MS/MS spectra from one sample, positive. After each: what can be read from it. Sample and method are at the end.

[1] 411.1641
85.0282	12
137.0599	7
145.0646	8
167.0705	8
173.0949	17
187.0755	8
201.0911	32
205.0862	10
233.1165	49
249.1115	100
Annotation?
The ion is C20H27O9+. Estimated probability 0.95. Elutes at 489 s.
Peak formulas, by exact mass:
  85.0282 C4H5O2+
  137.0599 C8H9O2+
  145.0646 C10H9O+
  167.0705 C9H11O3+
  173.0949 C12H13O+
  187.0755 C12H11O2+
  201.0911 C13H13O2+
  205.0862 C12H13O3+
  233.1165 C14H17O3+
  249.1115 C14H17O4+

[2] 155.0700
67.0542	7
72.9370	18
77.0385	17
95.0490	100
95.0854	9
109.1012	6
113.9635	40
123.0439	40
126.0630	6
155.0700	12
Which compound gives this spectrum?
The ion is C8H11O3+. Likely class: Phenols. May be an in-source fragment. Estimated probability 1.00. Elutes at 506 s.
Peak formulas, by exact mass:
  67.0542 C5H7+ (C3H4O3 lost)
  77.0385 C6H5+ (C2H6O3 lost)
  95.0490 C6H7O+ (C2H4O2 lost)
  123.0439 C7H7O2+ (CH4O lost)
  155.0700 C8H11O3+ precursor

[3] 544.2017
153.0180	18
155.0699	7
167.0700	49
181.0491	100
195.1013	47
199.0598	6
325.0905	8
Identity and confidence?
Likely formula C24H30O13 ([M+NH4]+, ion C24H34NO13+). Likely class: Tannins. Estimated probability 0.96. Elutes at 496 s.
Peak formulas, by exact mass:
  153.0180 C7H5O4+
  155.0699 C8H11O3+
  167.0700 C9H11O3+
  181.0491 C9H9O4+
  195.1013 C11H15O3+
  199.0598 C9H11O5+
  325.0905 C15H17O8+
Ranked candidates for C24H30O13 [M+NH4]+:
  COc1cc(C(=O)OCC2OC(Oc3c(OC)cc(CO)cc3OC)C(O)C(O)C2O)cc(OC)c1O (in silico), p=18%
  COc1cc(COC2OC(COC(=O)c3cc(OC)c(O)c(OC)c3)C(O)C(O)C2O)cc(OC)c1O (in silico), p=3%
  something else, p=79%

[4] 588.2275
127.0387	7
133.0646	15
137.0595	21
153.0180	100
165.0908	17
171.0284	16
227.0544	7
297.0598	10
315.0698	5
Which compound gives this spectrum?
Likely formula C26H34O14 ([M+NH4]+, ion C26H38NO14+). Estimated probability 1.00. Elutes at 494 s.
Peak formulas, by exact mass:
  127.0387 C6H7O3+
  133.0646 C9H9O+
  137.0595 C8H9O2+
  153.0180 C7H5O4+
  165.0908 C10H13O2+
  171.0284 C7H7O5+
  227.0544 C10H11O6+
  297.0598 C13H13O8+
  315.0698 C13H15O9+

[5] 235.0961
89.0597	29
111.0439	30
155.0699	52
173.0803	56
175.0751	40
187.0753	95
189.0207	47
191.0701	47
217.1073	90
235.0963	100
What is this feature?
The ion is C13H15O4+. Estimated probability 0.99. Elutes at 485 s.
Peak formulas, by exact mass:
  89.0597 C4H9O2+
  111.0439 C6H7O2+
  155.0699 C8H11O3+ (C5H4O lost)
  175.0751 C11H11O2+ (C2H4O2 lost)
  187.0753 C12H11O2+ (CH4O2 lost)
  191.0701 C11H11O3+ (C2H4O lost)
  235.0963 C13H15O4+ precursor

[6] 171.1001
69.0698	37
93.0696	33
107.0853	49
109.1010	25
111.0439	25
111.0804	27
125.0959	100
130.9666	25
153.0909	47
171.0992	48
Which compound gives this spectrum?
Likely formula C9H14O3 ([M+H]+, ion C9H15O3+). Estimated probability 0.94. Elutes at 479 s.
Peak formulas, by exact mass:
  69.0698 C5H9+
  93.0696 C7H9+ (C2H6O3 lost)
  107.0853 C8H11+ (CH2O2 + H2O lost)
  109.1010 C8H13+ (CH2O3 lost)
  111.0439 C6H7O2+ (C3H8O lost)
  111.0804 C7H11O+ (C2H4O2 lost)
  125.0959 C8H13O+ (CH2O2 lost)
  153.0909 C9H13O2+ (H2O lost)
Ranked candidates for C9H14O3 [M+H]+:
  4-hydroxybut-2-enyl 2-methylbut-2-enoate, CC=C(C)C(=O)OCC=CCO, p=10%
  Myrotheciumone A, CC1C2CC(=O)OC2CC1(C)O, p=5%
  something else, p=85%

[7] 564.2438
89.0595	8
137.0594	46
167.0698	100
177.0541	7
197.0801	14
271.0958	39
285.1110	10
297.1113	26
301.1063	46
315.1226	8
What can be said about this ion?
Likely formula C28H34O11 ([M+NH4]+, ion C28H38NO11+). Estimated probability 0.98. Elutes at 478 s.
Peak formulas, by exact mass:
  89.0595 C4H9O2+
  137.0594 C8H9O2+
  167.0698 C9H11O3+
  177.0541 C10H9O3+
  197.0801 C10H13O4+
  271.0958 C16H15O4+
  285.1110 C17H17O4+
  297.1113 C18H17O4+
  301.1063 C17H17O5+
  315.1226 C18H19O5+

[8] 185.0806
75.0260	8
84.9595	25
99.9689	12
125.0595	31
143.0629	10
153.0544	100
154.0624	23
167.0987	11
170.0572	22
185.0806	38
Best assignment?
Likely formula C9H12O4 ([M+H]+, ion C9H13O4+). Estimated probability 0.98. Elutes at 494 s.
Peak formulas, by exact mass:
  125.0595 C7H9O2+ (C2H4O2 lost)
  153.0544 C8H9O3+ (CH4O lost)
  154.0624 C8H10O3+•
  170.0572 C8H10O4+•
  185.0806 C9H13O4+ precursor

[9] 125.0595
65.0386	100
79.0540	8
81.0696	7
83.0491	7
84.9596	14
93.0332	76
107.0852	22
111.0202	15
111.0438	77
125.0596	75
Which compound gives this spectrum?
The ion is C7H9O2+. Estimated probability 1.00. May be an in-source fragment of scan 8. Elutes at 494 s.
Peak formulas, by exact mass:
  65.0386 C5H5+ (C2H4O2 lost)
  79.0540 C6H7+ (CH2O2 lost)
  81.0696 C6H9+ (CO2 lost)
  83.0491 C5H7O+ (C2H2O lost)
  93.0332 C6H5O+ (CH4O lost)
  111.0438 C6H7O2+ (CH2 lost)
  125.0596 C7H9O2+ precursor

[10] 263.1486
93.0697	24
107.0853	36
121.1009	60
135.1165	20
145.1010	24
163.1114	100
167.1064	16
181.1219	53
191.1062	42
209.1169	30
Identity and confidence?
Likely formula C12H22O6 ([M+H]+, ion C12H23O6+). Estimated probability 0.99. Elutes at 484 s.
Peak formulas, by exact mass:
  93.0697 C7H9+
  107.0853 C8H11+
  121.1009 C9H13+
  135.1165 C10H15+
  145.1010 C11H13+
  163.1114 C11H15O+
  167.1064 C10H15O2+ (C2H8O4 lost)
  181.1219 C11H17O2+ (CH6O4 lost)
  191.1062 C12H15O2+ (H8O4 lost)
  209.1169 C12H17O3+ (3 H2O lost)

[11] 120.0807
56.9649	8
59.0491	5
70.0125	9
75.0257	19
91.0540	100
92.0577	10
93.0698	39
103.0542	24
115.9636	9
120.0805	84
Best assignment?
The ion is C8H10N+. Estimated probability 1.00. Elutes at 505 s.
Peak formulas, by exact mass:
  91.0540 C7H7+ (CH3N lost)
  93.0698 C7H9+ (HCN lost)
  103.0542 C8H7+ (NH3 lost)
  120.0805 C8H10N+ precursor

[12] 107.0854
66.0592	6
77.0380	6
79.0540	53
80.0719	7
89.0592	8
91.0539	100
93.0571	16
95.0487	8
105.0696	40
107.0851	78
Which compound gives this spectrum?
The ion is C8H11+. Estimated probability 1.00. Elutes at 483 s.
Peak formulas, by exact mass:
  77.0380 C6H5+ (C2H6 lost)
  79.0540 C6H7+ (C2H4 lost)
  91.0539 C7H7+ (CH4 lost)
  107.0851 C8H11+ precursor
Ranked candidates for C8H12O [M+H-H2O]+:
  2,5-dimethylcyclohexa-2,4-dien-1-ol, CC1=CC=C(C)C(O)C1, p=7%
  1,5-dimethylcyclohexa-2,4-dien-1-ol, CC1=CC=CC(C)(O)C1, p=6%
  1,4-dimethylcyclohexa-2,4-dien-1-ol, CC1=CCC(C)(O)C=C1, p=5%
  something else, p=82%

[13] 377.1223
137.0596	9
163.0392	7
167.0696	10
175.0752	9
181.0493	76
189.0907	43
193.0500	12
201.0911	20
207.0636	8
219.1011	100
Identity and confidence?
Best ion formula, uncertain: C19H21O8+. Estimated probability 0.81. Elutes at 502 s.
Peak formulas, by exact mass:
  137.0596 C8H9O2+
  163.0392 C9H7O3+
  167.0696 C9H11O3+
  175.0752 C11H11O2+
  181.0493 C9H9O4+
  189.0907 C12H13O2+
  193.0500 C10H9O4+
  201.0911 C13H13O2+
  219.1011 C13H15O3+

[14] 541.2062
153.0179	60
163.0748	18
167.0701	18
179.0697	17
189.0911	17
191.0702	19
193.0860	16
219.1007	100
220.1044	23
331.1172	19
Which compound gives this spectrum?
The ion is C29H33O10+. This ion alone may not settle the call. Estimated probability 0.94. Elutes at 503 s.
Peak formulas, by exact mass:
  153.0179 C7H5O4+
  163.0748 C10H11O2+
  167.0701 C9H11O3+
  179.0697 C10H11O3+
  189.0911 C12H13O2+
  191.0702 C11H11O3+
  193.0860 C11H13O3+
  219.1007 C13H15O3+
  331.1172 C18H19O6+

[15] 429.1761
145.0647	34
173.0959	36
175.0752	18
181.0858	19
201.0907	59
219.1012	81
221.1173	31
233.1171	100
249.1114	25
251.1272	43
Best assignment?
The ion is C20H29O10+. Estimated probability 0.94. Elutes at 488 s.
Peak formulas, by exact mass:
  145.0647 C10H9O+
  173.0959 C12H13O+
  175.0752 C11H11O2+
  181.0858 C10H13O3+
  201.0907 C13H13O2+
  219.1012 C13H15O3+
  221.1173 C13H17O3+
  233.1171 C14H17O3+
  249.1114 C14H17O4+
  251.1272 C14H19O4+

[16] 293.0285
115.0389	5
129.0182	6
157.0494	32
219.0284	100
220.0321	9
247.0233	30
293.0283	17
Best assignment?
Likely formula C13H8O8 ([M+H]+, ion C13H9O8+). Estimated probability 0.79. Elutes at 479 s.
Peak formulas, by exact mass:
  129.0182 C5H5O4+
  219.0284 C11H7O5+ (C2H2O3 lost)
  247.0233 C12H7O6+ (CH2O2 lost)
  293.0283 C13H9O8+ precursor
Ranked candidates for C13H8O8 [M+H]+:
  Brevifolincarboxylic acid, O=C1CC(C(=O)O)c2c1oc(=O)c1cc(O)c(O)c(O)c21, p=18%
  O=C(O)C1Cc2c(oc(=O)c3cc(O)c(O)c(O)c23)C1=O, p=4%
  O=C(O)Cc1c2c3c(cc(O)c(O)c3oc1=O)C(=O)OC2, p=4%
  something else, p=74%

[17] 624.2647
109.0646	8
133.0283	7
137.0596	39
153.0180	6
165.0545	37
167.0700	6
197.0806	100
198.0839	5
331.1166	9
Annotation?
Likely formula C30H38O13 ([M+NH4]+, ion C30H42NO13+). Likely class: Dibenzylbutane lignans. Estimated probability 0.99. Elutes at 503 s.
Peak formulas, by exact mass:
  109.0646 C7H9O+
  133.0283 C8H5O2+
  137.0596 C8H9O2+
  153.0180 C7H5O4+
  165.0545 C9H9O3+
  167.0700 C9H11O3+
  197.0806 C10H13O4+
  331.1166 C18H19O6+

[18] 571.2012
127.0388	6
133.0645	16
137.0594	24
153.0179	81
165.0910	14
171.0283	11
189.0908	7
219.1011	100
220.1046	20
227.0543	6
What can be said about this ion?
The ion is C26H35O14+. Estimated probability 0.99. Elutes at 493 s.
Peak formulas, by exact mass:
  127.0388 C6H7O3+
  133.0645 C9H9O+
  137.0594 C8H9O2+
  153.0179 C7H5O4+
  165.0910 C10H13O2+
  171.0283 C7H7O5+
  189.0908 C12H13O2+
  219.1011 C13H15O3+
  227.0543 C10H11O6+

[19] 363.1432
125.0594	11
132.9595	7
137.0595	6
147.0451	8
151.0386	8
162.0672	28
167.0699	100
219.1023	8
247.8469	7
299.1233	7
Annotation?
The ion is C19H23O7+. Estimated probability 0.96. Elutes at 478 s.
Peak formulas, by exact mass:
  125.0594 C7H9O2+
  137.0595 C8H9O2+
  151.0386 C8H7O3+
  162.0672 C10H10O2+•
  167.0699 C9H11O3+
  219.1023 C13H15O3+

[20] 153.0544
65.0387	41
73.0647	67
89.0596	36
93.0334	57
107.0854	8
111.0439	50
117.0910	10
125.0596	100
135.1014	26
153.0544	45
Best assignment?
Formula C8H8O3, ion [M+H]+. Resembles Vanillin (COc1cc(C=O)ccc1O) but not peak for peak; possibly an isomer. The isomer 3-Methylsalicylic acid (Cc1cccc(C(=O)O)c1O) fits about as well. Class: Benzenoids / Phenols. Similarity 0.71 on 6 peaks. Elutes at 489 s.
Peak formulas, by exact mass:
  65.0387 C5H5+ (C3H4O3 lost)
  93.0334 C6H5O+ (C2H4O2 lost)
  111.0439 C6H7O2+ (C2H2O lost)
  125.0596 C7H9O2+ (CO lost)
  153.0544 C8H9O3+ precursor

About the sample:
Organisms in the study include: Bacteria, Fungi
Acquired on: Q Exactive Plus
Preparation in this study: Wood shavings (20 mg) extracted in 50/50 methanol/water overnight; swabs extracted in ethanol; dried and reconstituted in 5% acetonitrile/water with 0.1% formic acid; reverse phase LC-MS/MS on Q Exactive Plus.
Method: reverse phase LC-MS/MS, Q Exactive Plus
Extract: 50% methanol soak
Material: wood shavings extract
Title: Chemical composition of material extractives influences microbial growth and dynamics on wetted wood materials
Keywords: metabolomics, built environment, wood
